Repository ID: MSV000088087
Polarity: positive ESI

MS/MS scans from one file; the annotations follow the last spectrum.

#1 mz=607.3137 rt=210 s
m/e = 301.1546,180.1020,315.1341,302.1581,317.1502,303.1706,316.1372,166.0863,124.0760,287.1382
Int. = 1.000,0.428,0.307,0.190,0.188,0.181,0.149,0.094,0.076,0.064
ann = C17H21N2O3+,C10H14NO2+,C17H19N2O4+,-,C17H21N2O4+,C17H23N2O3+,-,C9H12NO2+,C7H10NO+,C16H19N2O3+
#2 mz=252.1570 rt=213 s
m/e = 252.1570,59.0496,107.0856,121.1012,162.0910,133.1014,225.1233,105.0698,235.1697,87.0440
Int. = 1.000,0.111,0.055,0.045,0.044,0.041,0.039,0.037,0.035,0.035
ann = C12H23NNaO3+ (precursor),C3H7O+,C8H11+,C9H13+,-,C10H13+,-,C8H9+,-,C4H7O2+
#3 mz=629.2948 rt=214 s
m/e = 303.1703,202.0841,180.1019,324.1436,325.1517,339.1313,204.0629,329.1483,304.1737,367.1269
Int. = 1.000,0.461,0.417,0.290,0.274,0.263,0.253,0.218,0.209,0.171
ann = C17H23N2O3+,C10H13NNaO2+,C10H14NO2+,-,-,-,C9H11NNaO3+,-,-,-
#4 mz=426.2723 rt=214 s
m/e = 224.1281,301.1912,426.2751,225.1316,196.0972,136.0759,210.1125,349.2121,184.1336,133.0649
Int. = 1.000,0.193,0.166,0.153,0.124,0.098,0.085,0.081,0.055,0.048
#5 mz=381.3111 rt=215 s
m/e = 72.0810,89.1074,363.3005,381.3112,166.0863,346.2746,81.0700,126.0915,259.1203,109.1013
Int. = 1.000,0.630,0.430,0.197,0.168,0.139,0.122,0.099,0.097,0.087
ann = C4H10N+,C4H13N2+,C22H39N2O2+ (H2O lost),C22H41N2O3+ (precursor),C9H12NO2+,C22H36NO2+ (H2O + NH3 lost),C6H9+,C7H12NO+,-,C8H13+

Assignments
1 (607.3137): Ion C33H43N4O7+, likely [M+H]+ of C33H42N4O7; structure open. Class: Tetrapyrroles and derivatives.
2 (252.1570): Ion formula C12H23NNaO3+; adduct and structure open. Another ion of the same compound would help confirm this.
3 (629.2948): Ion C33H42N4NaO7+, likely [M+Na]+ of C33H42N4O7; structure open. Class: Tetrapyrroles and derivatives.
4 (426.2723): Unknown.
5 (381.3111): Ion C22H41N2O3+, likely [M+H]+ of C22H40N2O3; structure open.
Possible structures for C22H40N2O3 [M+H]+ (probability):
- CCCCCC(O)C=CC1CCC(=O)C1CCCCC(=O)NCCCCN (in silico): 0.11
- other: 0.89
